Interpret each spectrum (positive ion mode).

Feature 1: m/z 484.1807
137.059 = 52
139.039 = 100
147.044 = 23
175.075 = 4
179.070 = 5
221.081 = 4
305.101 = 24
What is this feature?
Ion C22H30NO11+, likely [M+NH4]+ of C22H26O11; structure open. Class: Flavonoids. Collision energy 27.5.
Ranked candidates for C22H26O11 [M+NH4]+: COc1cc(C2Oc3cc(O)cc(OC4OC(CO)C(O)C(O)C4O)c3CC2O)ccc1O (in silico): 0.15 | Symplocoside, COc1cc(C2Oc3cc(OC4OC(CO)C(O)C(O)C4O)cc(O)c3CC2O)ccc1O: 0.07 | COc1ccc(C2Oc3cc(OC4OC(CO)C(O)C(O)C4O)cc(O)c3CC2O)cc1O: 0.06 | something else: 0.72
Peak assignments: 305.101 C16H17O6+ | 179.070 C10H11O3+ | 147.044 C9H7O2+ | 139.039 C7H7O3+ | 137.059 C8H9O2+

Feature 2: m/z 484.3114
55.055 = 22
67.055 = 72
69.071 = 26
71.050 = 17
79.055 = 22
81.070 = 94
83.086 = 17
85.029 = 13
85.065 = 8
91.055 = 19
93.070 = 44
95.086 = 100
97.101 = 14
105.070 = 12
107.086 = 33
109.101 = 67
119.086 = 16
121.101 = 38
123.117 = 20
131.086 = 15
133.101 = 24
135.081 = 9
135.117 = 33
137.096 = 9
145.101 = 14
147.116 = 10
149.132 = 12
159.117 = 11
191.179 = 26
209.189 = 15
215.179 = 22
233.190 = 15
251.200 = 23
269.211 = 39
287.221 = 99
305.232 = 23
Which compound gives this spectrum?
Ion C22H46NO10+, likely [M+NH4]+ of C22H42O10; structure open. Class: Fatty Acyls. Collision energy 27.5.
Peak assignments: 305.232 C16H33O5+ | 287.221 C16H31O4+ | 251.200 C16H27O2+ | 233.190 C16H25O+ | 215.179 C16H23+ | 209.189 C14H25O+ | 191.179 C14H23+ | 159.117 C12H15+ | 149.132 C11H17+ | 147.116 C11H15+ | 145.101 C11H13+ | 137.096 C9H13O+ | 135.117 C10H15+ | 135.081 C9H11O+ | 133.101 C10H13+ | 131.086 C10H11+ | 123.117 C9H15+ | 121.101 C9H13+ | 119.086 C9H11+ | 109.101 C8H13+ | 107.086 C8H11+ | 105.070 C8H9+ | 97.101 C7H13+ | 95.086 C7H11+ | 93.070 C7H9+ | 91.055 C7H7+ | 85.065 C5H9O+ | 85.029 C4H5O2+ | 83.086 C6H11+ | 81.070 C6H9+ | 79.055 C6H7+ | 71.050 C4H7O+ | 69.071 C5H9+ | 67.055 C5H7+ | 55.055 C4H7+

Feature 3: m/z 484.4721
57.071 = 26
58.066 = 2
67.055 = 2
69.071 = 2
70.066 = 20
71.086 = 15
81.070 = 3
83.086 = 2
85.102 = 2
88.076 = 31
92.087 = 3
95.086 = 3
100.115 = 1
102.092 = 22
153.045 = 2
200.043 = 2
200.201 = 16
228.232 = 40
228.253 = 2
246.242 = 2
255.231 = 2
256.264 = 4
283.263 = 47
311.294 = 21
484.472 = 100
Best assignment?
The ion is C30H62NO3+. Collision energy 27.5.
Peak assignments: 484.472 precursor | 311.294 C20H39O2+ | 283.263 C18H35O2+ | 256.264 C16H34NO+ | 228.232 C14H30NO+ | 200.201 C12H26NO+ | 95.086 C7H11+ | 85.102 C6H13+ | 81.070 C6H9+ | 71.086 C5H11+ | 69.071 C5H9+ | 67.055 C5H7+ | 57.071 C4H9+

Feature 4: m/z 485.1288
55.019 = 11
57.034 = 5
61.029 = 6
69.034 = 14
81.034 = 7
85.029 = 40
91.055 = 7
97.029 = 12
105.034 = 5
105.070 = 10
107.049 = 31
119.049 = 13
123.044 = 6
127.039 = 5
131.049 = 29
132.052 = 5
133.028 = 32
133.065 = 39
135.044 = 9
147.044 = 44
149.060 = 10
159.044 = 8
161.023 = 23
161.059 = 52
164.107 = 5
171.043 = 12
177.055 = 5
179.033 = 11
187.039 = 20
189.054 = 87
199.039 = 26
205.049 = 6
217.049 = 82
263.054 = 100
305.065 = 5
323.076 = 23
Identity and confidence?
Ion formula probably C21H25O13+. Collision energy 27.5.
Peak assignments: 323.076 C15H15O8+ | 305.065 C15H13O7+ | 263.054 C13H11O6+ | 217.049 C12H9O4+ | 205.049 C11H9O4+ | 199.039 C12H7O3+ | 189.054 C11H9O3+ | 187.039 C11H7O3+ | 179.033 C9H7O4+ | 177.055 C10H9O3+ | 171.043 C11H7O2+ | 161.059 C10H9O2+ | 161.023 C9H5O3+ | 159.044 C10H7O2+ | 149.060 C9H9O2+ | 147.044 C9H7O2+ | 135.044 C8H7O2+ | 133.065 C9H9O+ | 133.028 C8H5O2+ | 131.049 C9H7O+ | 127.039 C6H7O3+ | 123.044 C7H7O2+ | 119.049 C8H7O+ | 107.049 C7H7O+ | 105.070 C8H9+ | 105.034 C7H5O+ | 97.029 C5H5O2+ | 91.055 C7H7+ | 85.029 C4H5O2+ | 81.034 C5H5O+ | 69.034 C4H5O+ | 61.029 C2H5O2+ | 57.034 C3H5O+ | 55.019 C3H3O+

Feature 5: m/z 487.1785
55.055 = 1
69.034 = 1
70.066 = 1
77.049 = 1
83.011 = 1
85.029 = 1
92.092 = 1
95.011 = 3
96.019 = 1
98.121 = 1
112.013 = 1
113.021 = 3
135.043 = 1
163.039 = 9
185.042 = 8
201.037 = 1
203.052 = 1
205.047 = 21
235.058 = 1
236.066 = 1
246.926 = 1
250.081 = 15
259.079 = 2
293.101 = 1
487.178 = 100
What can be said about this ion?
Ion C20H32NaO12+, likely [M+Na]+ of C20H32O12; structure open. Collision energy 27.5.
Peak assignments: 487.178 precursor | 293.101 C13H18NaO6+ | 259.079 C9H16NaO7+ | 250.081 C11H15NaO5+• | 235.058 C10H12NaO5+ | 205.047 C9H10NaO4+ | 203.052 C6H12NaO6+ | 201.037 C6H10NaO6+ | 185.042 C6H10NaO5+ | 163.039 C9H7O3+ | 135.043 C8H7O2+ | 113.021 C3H6NaO3+ | 95.011 C3H4NaO2+ | 85.029 C4H5O2+ | 83.011 C2H4NaO2+ | 69.034 C4H5O+ | 55.055 C4H7+

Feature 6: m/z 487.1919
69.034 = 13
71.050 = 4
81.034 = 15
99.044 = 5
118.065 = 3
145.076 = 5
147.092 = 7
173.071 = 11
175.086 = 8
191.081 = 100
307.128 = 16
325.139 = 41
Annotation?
The ion is C21H31N2O11+. Collision energy 27.5.
Peak assignments: 325.139 C15H21N2O6+ | 307.128 C15H19N2O5+ | 191.081 C10H11N2O2+ | 175.086 C10H11N2O+ | 173.071 C10H9N2O+ | 147.092 C9H11N2+ | 145.076 C9H9N2+ | 99.044 C5H7O2+ | 81.034 C5H5O+ | 71.050 C4H7O+ | 69.034 C4H5O+

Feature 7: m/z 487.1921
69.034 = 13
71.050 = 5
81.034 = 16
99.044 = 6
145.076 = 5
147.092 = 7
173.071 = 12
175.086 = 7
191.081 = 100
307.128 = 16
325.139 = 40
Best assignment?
The ion is C21H31N2O11+. Collision energy 27.5.
Peak assignments: 325.139 C15H21N2O6+ | 307.128 C15H19N2O5+ | 191.081 C10H11N2O2+ | 175.086 C10H11N2O+ | 173.071 C10H9N2O+ | 147.092 C9H11N2+ | 145.076 C9H9N2+ | 99.044 C5H7O2+ | 81.034 C5H5O+ | 71.050 C4H7O+ | 69.034 C4H5O+

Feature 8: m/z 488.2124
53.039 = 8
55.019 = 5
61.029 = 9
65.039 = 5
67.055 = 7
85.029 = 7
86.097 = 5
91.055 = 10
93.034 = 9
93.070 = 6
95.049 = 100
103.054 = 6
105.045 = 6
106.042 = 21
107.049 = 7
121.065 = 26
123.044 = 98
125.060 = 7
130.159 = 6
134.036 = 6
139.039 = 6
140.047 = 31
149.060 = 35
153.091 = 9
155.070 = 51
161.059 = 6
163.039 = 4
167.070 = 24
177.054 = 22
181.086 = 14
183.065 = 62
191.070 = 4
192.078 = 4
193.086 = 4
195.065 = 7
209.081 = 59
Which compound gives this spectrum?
Ion C22H34NO11+, likely [M+NH4]+ of C22H30O11; structure open. Collision energy 27.5.
Peak assignments: 209.081 C11H13O4+ | 195.065 C10H11O4+ | 191.070 C11H11O3+ | 183.065 C9H11O4+ | 181.086 C10H13O3+ | 177.054 C10H9O3+ | 167.070 C9H11O3+ | 163.039 C9H7O3+ | 161.059 C10H9O2+ | 155.070 C8H11O3+ | 153.091 C9H13O2+ | 149.060 C9H9O2+ | 140.047 C7H8O3+• | 139.039 C7H7O3+ | 125.060 C7H9O2+ | 123.044 C7H7O2+ | 121.065 C8H9O+ | 107.049 C7H7O+ | 106.042 C7H6O+• | 103.054 C8H7+ | 95.049 C6H7O+ | 93.070 C7H9+ | 93.034 C6H5O+ | 91.055 C7H7+ | 85.029 C4H5O2+ | 67.055 C5H7+ | 65.039 C5H5+ | 61.029 C2H5O2+ | 55.019 C3H3O+ | 53.039 C4H5+

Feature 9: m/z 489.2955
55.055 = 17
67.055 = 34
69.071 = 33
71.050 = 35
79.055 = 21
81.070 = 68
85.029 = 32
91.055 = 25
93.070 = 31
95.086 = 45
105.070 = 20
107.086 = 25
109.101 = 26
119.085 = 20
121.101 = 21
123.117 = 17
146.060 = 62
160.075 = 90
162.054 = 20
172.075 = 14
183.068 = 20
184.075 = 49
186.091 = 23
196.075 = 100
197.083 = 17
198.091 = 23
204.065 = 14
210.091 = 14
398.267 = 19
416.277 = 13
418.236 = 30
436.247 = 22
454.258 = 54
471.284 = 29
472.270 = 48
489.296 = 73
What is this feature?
Formula only (level 4): ion C27H41N2O6+; adduct uncertain. Collision energy 27.5.
Peak assignments: 489.296 precursor | 472.270 C27H38NO6+ | 471.284 C27H39N2O5+ | 454.258 C27H36NO5+ | 436.247 C27H34NO4+ | 418.236 C24H34O6+• | 398.267 C22H38O6+• | 210.091 C14H12NO+ | 204.065 C11H10NO3+ | 198.091 C13H12NO+ | 197.083 C13H11NO+• | 196.075 C13H10NO+ | 186.091 C12H12NO+ | 184.075 C12H10NO+ | 183.068 C12H9NO+• | 172.075 C11H10NO+ | 162.054 C9H8NO2+ | 160.075 C10H10NO+ | 146.060 C9H8NO+ | 123.117 C9H15+ | 121.101 C9H13+ | 119.085 C9H11+ | 109.101 C8H13+ | 107.086 C8H11+ | 105.070 C8H9+ | 95.086 C7H11+ | 93.070 C7H9+ | 91.055 C7H7+ | 85.029 C4H5O2+ | 81.070 C6H9+ | 79.055 C6H7+ | 71.050 C4H7O+ | 69.071 C5H9+ | 67.055 C5H7+ | 55.055 C4H7+

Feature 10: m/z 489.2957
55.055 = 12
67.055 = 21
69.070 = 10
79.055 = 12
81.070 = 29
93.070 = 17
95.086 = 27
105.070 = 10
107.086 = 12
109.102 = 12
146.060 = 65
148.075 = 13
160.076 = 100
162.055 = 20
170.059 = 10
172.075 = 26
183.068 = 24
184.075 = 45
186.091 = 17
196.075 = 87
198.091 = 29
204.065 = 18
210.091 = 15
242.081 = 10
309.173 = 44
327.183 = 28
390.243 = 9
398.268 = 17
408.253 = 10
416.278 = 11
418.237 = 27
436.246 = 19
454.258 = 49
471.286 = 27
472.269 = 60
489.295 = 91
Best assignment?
The ion is best explained as C27H41N2O6+. Collision energy 27.5.
Peak assignments: 489.295 precursor | 472.269 C27H38NO6+ | 471.286 C27H39N2O5+ | 454.258 C27H36NO5+ | 418.237 C27H32NO3+ | 416.278 C25H38NO4+ | 408.253 C26H34NO3+ | 398.268 C25H36NO3+ | 390.243 C26H32NO2+ | 327.183 C20H25NO3+• | 309.173 C20H23NO2+• | 242.081 C14H12NO3+ | 210.091 C14H12NO+ | 204.065 C11H10NO3+ | 198.091 C13H12NO+ | 196.075 C13H10NO+ | 186.091 C12H12NO+ | 184.075 C12H10NO+ | 183.068 C12H9NO+• | 172.075 C11H10NO+ | 162.055 C9H8NO2+ | 160.076 C10H10NO+ | 148.075 C9H10NO+ | 146.060 C9H8NO+ | 109.102 C8H13+ | 107.086 C8H11+ | 105.070 C8H9+ | 95.086 C7H11+ | 93.070 C7H9+ | 81.070 C6H9+ | 79.055 C6H7+ | 69.070 C5H9+ | 67.055 C5H7+ | 55.055 C4H7+

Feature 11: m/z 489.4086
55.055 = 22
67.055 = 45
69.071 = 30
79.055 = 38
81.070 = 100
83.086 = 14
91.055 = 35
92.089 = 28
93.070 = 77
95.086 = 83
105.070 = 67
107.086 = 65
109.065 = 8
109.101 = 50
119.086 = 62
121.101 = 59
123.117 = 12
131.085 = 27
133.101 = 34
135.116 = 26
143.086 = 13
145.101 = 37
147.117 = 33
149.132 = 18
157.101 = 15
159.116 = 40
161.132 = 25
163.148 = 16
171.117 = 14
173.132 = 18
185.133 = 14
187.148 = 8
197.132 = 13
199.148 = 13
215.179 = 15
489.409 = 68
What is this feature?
Level 4: C35H53O+. Collision energy 27.5.
Peak assignments: 489.409 precursor | 215.179 C16H23+ | 199.148 C15H19+ | 197.132 C15H17+ | 187.148 C14H19+ | 185.133 C14H17+ | 173.132 C13H17+ | 171.117 C13H15+ | 163.148 C12H19+ | 161.132 C12H17+ | 159.116 C12H15+ | 157.101 C12H13+ | 149.132 C11H17+ | 147.117 C11H15+ | 145.101 C11H13+ | 143.086 C11H11+ | 135.116 C10H15+ | 133.101 C10H13+ | 131.085 C10H11+ | 123.117 C9H15+ | 121.101 C9H13+ | 119.086 C9H11+ | 109.101 C8H13+ | 109.065 C7H9O+ | 107.086 C8H11+ | 105.070 C8H9+ | 95.086 C7H11+ | 93.070 C7H9+ | 91.055 C7H7+ | 83.086 C6H11+ | 81.070 C6H9+ | 79.055 C6H7+ | 69.071 C5H9+ | 67.055 C5H7+ | 55.055 C4H7+

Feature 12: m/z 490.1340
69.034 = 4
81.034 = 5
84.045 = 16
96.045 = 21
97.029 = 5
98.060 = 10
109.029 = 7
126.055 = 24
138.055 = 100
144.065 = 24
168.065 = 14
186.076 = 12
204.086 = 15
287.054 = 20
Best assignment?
Ion C23H24NO11+, likely [M+H]+ of C23H23NO11; structure open. Collision energy 27.5.
Peak assignments: 287.054 C15H11O6+ | 204.086 C8H14NO5+ | 186.076 C8H12NO4+ | 168.065 C8H10NO3+ | 144.065 C6H10NO3+ | 138.055 C7H8NO2+ | 126.055 C6H8NO2+ | 109.029 C6H5O2+ | 98.060 C5H8NO+ | 97.029 C5H5O2+ | 96.045 C5H6NO+ | 84.045 C4H6NO+ | 81.034 C5H5O+

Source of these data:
Study organism: Cercis glabra
Acquired on: Q Exactive
Data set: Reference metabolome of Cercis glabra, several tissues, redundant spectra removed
